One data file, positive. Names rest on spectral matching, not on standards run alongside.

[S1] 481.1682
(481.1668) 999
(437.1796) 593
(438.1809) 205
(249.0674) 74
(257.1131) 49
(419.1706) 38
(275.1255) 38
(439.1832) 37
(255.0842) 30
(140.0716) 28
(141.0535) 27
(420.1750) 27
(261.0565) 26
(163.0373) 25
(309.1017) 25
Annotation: Ion C21H30NaO11+, likely [M+Na]+ of C21H30O11; structure open. Estimated probability 0.92. It comes off at 1.8 min.

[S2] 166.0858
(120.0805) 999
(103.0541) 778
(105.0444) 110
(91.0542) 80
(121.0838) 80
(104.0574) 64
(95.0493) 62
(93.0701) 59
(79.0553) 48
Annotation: Phenylalanine, C9H11NO2, [M+H]+, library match (level 2). SMILES NC(Cc1ccccc1)C(=O)O. Compound class: Carboxylic acids and derivatives. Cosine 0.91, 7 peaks. It comes off at 0.5 min.

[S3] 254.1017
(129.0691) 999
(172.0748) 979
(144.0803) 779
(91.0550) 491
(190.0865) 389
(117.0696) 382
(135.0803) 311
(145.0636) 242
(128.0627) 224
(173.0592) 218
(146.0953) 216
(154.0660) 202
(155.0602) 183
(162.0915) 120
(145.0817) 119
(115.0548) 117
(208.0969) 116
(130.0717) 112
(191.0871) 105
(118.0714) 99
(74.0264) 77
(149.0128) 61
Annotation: Ion C12H16NO5+, likely [M+H]+ of C12H15NO5; structure open. Estimated probability 0.99. It comes off at 1.0 min.
Possible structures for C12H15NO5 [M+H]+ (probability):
- 4-amino-2-benzyl-2-hydroxypentanedioic acid, NC(CC(O)(Cc1ccccc1)C(=O)O)C(=O)O (0.30)
- NC(C(=O)O)C(O)C(Cc1ccccc1)C(=O)O (in silico) (0.04)
- 3-amino-2-hydroxy-2-(2-phenylethyl)butanedioic acid, NC(C(=O)O)C(O)(CCc1ccccc1)C(=O)O (0.04)
- other (0.62)

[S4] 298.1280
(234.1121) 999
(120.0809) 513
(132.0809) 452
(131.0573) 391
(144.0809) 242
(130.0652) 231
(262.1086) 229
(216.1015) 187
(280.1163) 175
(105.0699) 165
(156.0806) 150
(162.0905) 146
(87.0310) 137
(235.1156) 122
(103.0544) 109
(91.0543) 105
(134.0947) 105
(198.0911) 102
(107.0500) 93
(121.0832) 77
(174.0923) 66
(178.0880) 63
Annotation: Ion C14H20NO6+, likely [M+H]+ of C14H19NO6; structure open. Likely class: Carboxylic acids and derivatives. Estimated probability 0.99. It comes off at 0.6 min.
Possible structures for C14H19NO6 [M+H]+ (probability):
- O=C(O)C(Cc1ccccc1)NCC1(O)OCC(O)C1O (0.28)
- O=CC(NC(Cc1ccccc1)C(=O)O)C(O)C(O)CO (in silico) (0.05)
- O=C(O)C(Cc1ccccc1)N=CC(O)C(O)C(O)CO (in silico) (0.03)
- other (0.64)

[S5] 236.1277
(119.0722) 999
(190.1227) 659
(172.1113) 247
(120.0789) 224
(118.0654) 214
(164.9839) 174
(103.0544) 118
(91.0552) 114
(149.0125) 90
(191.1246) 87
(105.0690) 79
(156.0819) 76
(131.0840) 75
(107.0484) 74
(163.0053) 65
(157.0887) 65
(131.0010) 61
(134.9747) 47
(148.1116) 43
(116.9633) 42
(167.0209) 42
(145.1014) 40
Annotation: Ion C13H18NO3+, likely [M+H]+ of C13H17NO3; structure open. Likely class: Carboxylic acids and derivatives. Estimated probability 0.90. It comes off at 1.0 min.
Possible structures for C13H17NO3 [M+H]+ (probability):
- CC(=O)C(C)NC(Cc1ccccc1)C(=O)O (in silico) (0.19)
- other (0.81)

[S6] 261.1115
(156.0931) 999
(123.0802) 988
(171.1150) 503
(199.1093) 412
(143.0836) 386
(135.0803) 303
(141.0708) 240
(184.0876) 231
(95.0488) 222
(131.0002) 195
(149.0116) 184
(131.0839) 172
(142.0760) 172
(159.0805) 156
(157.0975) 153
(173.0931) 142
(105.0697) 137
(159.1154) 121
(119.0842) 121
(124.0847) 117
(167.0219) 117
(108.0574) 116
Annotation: Ion formula C15H17O4+; adduct and structure open. This ion alone may not settle the call. Estimated probability 0.92. It comes off at 1.7 min.

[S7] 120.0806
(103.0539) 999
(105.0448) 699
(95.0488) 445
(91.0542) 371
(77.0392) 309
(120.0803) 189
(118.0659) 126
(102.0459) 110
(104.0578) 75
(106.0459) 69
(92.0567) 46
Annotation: Ion formula C8H10N+; adduct and structure open. Possibly formed in the source. Estimated probability 1.00. It comes off at 0.5 min.

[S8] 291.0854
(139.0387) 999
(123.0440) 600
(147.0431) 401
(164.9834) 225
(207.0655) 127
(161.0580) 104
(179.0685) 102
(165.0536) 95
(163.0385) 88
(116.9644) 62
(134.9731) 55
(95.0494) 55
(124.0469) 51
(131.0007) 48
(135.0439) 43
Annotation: C15H14O6, seen as [M+H]+. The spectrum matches epicatechin, Oc1cc(O)c2c(c1)OC(c1ccc(O)c(O)c1)C(O)C2 (MSI level 2). Could also be 3`,4,4`,5,7-Pentahydroxyflavan (Oc1cc(O)c2c(c1)OC(c1ccc(O)c(O)c1)CC2O). Class: Flavonoids. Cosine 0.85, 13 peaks. It comes off at 1.6 min.

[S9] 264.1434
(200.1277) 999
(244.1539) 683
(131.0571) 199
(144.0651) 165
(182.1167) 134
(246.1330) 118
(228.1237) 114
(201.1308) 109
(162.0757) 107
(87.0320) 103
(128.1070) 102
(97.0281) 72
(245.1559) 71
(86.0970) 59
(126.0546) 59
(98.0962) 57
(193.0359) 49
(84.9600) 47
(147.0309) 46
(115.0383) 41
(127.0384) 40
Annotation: Ion C11H22NO6+, likely [M+H]+ of C11H21NO6; structure open. Likely class: Carboxylic acids and derivatives. Estimated probability 0.98. It comes off at 0.4 min.
Possible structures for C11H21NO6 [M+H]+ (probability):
- CC(C)CC(NCC(=O)C(O)C(O)CO)C(=O)O (0.16)
- CC(C)CC(NCC1(O)OCC(O)C1O)C(=O)O (in silico) (0.08)
- CC(C)CC(NC(C=O)C(O)C(O)CO)C(=O)O (in silico) (0.03)
- other (0.73)

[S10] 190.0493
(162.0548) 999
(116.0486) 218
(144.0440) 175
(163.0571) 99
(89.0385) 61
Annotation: [M+H]+ of Kynurenic acid (C10H7NO3); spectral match. O=C(O)c1cc(=O)c2ccccc2[nH]1. (Organoheterocyclic compounds > Quinolines and derivatives). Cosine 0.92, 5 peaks. It comes off at 1.3 min.

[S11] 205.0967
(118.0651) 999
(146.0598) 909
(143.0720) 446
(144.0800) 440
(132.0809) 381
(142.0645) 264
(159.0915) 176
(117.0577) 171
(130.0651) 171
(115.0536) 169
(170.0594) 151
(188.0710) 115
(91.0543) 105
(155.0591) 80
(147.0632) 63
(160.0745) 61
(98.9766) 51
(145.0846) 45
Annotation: C11H12N2O2, seen as [M+H]+. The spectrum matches Tryptophan, NC(Cc1c[nH]c2ccccc12)C(=O)O (MSI level 2). (Organoheterocyclic compounds > Indoles and derivatives). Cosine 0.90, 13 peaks. It comes off at 0.9 min.

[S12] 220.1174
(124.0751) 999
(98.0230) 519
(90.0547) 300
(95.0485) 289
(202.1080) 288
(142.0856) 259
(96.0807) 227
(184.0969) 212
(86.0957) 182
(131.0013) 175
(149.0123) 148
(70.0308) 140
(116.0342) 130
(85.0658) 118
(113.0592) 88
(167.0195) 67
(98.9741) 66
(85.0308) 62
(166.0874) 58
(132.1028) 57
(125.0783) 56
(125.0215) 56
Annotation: C9H17NO5, [M+H]+: pantothenic acid or an isomer (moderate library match). CC(C)(CO)C(O)C(=O)NCCC(=O)O. Belongs to Organooxygen compounds. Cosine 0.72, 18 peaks. It comes off at 0.6 min.

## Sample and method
Source: Malus domestica
Acquired on: maXis
Sample: extract: methanol-water (4:1); strain: Ribston Pippin; method: maXis Impact, C18, positive; material: apple cider
Keywords: apple cider
